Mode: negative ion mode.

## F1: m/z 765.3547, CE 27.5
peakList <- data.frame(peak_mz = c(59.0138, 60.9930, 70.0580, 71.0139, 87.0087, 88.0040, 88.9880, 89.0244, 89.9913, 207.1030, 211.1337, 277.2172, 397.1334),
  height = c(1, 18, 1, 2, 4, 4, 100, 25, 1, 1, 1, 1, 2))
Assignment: No annotation.

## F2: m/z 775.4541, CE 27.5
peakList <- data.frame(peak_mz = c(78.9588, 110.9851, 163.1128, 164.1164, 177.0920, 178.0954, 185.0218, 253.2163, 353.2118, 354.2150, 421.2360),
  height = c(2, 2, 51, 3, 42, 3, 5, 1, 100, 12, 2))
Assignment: No annotation.

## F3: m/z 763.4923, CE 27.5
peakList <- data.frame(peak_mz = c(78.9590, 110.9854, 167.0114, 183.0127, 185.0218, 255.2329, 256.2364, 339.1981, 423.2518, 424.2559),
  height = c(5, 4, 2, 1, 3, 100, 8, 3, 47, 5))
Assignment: No confident match or formula.

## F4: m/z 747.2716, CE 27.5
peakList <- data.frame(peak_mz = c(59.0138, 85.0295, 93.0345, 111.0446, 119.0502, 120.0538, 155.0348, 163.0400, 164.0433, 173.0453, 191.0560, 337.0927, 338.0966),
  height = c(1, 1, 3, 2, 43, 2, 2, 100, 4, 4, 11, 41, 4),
  ann = c(NA, NA, NA, NA, "C8H7O-", NA, NA, NA, NA, "C7H9O5-", NA, NA, NA))
Assignment: Formula only (level 4): C33H39F3N8O9, [M-H]-.

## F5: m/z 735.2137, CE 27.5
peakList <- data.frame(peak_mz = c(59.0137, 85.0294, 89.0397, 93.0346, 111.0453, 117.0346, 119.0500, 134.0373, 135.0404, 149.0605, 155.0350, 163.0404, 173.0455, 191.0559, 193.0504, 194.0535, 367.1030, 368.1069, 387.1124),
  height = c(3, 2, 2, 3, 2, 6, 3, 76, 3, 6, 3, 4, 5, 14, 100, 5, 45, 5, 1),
  ann = c(NA, NA, NA, NA, NA, "C8H5O-", NA, "C8H6O2-•", NA, "C9H9O2-", NA, NA, "C7H9O5-", "C7H11O6-", "C10H9O4-", NA, NA, NA, NA))
Assignment: The ion is C34H39O18-. (p = 1.00).

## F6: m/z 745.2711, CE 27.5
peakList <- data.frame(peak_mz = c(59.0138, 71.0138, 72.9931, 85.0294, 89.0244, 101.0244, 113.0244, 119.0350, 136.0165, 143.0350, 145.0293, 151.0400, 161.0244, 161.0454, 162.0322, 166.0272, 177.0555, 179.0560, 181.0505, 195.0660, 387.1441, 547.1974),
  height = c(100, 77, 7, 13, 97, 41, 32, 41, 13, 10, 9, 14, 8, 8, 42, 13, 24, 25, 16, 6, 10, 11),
  ann = c("C2H3O2-", "C3H3O2-", "C2HO3-", "C4H5O2-", "C3H5O3-", "C4H5O3-", "C5H5O3-", "C4H7O4-", "C7H4O3-•", "C6H7O4-", "C9H5O2-", "C8H7O3-", "C9H5O3-", "C6H9O5-", "C9H6O3-•", "C8H6O4-•", "C10H9O3-", "C6H11O6-", "C9H9O4-", "C10H11O4-", NA, "C31H31O9-"))
Assignment: Ion C37H45O16-, likely [M-H]- of C37H46O16; structure open. (p = 0.99).

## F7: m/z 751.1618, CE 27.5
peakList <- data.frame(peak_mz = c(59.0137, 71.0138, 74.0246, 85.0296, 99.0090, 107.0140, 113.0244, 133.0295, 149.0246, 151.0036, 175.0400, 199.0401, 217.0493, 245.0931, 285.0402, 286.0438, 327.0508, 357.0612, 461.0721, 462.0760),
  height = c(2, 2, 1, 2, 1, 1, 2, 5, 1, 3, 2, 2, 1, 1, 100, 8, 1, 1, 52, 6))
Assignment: Not annotated.

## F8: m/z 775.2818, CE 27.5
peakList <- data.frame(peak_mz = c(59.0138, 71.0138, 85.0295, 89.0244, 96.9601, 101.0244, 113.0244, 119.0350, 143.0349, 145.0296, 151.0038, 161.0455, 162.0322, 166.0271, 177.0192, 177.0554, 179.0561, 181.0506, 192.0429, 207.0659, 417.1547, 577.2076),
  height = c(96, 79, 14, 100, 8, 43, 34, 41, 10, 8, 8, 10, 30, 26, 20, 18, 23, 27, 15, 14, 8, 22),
  ann = c("C2H3O2-", "C3H3O2-", "C4H5O2-", "C3H5O3-", NA, "C4H5O3-", "C5H5O3-", "C4H7O4-", "C6H7O4-", "C9H5O2-", NA, "C6H9O5-", "C9H6O3-•", "C8H6O4-•", "C9H5O4-", "C10H9O3-", "C6H11O6-", "C9H9O4-", "C10H8O4-•", NA, NA, NA))
Assignment: Ion C38H47O17-, likely [M-H]- of C38H48O17; structure open. (p = 0.93).

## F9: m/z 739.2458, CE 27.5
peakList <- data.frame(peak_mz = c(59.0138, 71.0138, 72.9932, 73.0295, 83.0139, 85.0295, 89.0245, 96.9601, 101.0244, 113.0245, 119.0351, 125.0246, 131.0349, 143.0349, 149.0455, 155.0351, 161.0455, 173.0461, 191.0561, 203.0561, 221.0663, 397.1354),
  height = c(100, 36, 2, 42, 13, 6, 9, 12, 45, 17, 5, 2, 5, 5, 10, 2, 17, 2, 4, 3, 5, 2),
  ann = c("C2H3O2-", "C3H3O2-", NA, "C3H5O2-", "C4H3O2-", "C4H5O2-", "C3H5O3-", NA, "C4H5O3-", "C5H5O3-", "C4H7O4-", NA, "C5H7O4-", "C6H7O4-", "C5H9O5-", NA, "C6H9O5-", NA, "C7H11O6-", NA, NA, NA))
Assignment: The ion is C34H43O18-. (p = 0.93).

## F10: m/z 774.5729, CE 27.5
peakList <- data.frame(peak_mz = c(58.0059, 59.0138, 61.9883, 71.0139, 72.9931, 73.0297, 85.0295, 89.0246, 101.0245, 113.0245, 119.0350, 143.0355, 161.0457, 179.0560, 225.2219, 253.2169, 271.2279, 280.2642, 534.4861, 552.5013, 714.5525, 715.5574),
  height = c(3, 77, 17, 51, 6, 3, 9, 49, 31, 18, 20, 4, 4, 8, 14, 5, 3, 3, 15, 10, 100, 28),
  ann = c(NA, "C2H3O2-", NA, "C3H3O2-", "C2HO3-", NA, "C4H5O2-", "C3H5O3-", "C4H5O3-", "C5H5O3-", "C4H7O4-", "C6H7O4-", "C6H9O5-", "C6H11O6-", NA, NA, NA, NA, NA, "C34H66NO4-", "C40H76NO9- (loss of C2H4O2)", NA))
Assignment: The ion is C42H80NO11-. (p = 1.00).

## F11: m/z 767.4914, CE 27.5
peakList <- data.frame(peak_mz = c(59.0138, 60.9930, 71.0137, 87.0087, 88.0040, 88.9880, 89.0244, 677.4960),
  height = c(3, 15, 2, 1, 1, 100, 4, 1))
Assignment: Not annotated.

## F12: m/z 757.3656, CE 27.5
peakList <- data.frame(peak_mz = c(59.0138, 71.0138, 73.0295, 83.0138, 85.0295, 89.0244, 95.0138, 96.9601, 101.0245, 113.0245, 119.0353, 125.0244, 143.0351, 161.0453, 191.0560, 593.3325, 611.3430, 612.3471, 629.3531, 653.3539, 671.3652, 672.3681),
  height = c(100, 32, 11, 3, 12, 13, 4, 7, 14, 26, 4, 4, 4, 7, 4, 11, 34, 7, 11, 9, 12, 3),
  ann = c("C2H3O2-", "C3H3O2-", "C3H5O2-", NA, "C4H5O2-", "C3H5O3-", "C5H3O2-", NA, "C4H5O3-", "C5H5O3-", "C4H7O4-", "C6H5O3-", NA, "C6H9O5-", NA, NA, NA, NA, NA, NA, "C34H55O13- (loss of C3H2O3)", NA))
Assignment: Ion C37H57O16-, likely [M-H]- of C37H58O16; structure open. (p = 0.94).

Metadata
Source given for the study: Broussonetia papyrifera
MS platform: Q Exactive
Project: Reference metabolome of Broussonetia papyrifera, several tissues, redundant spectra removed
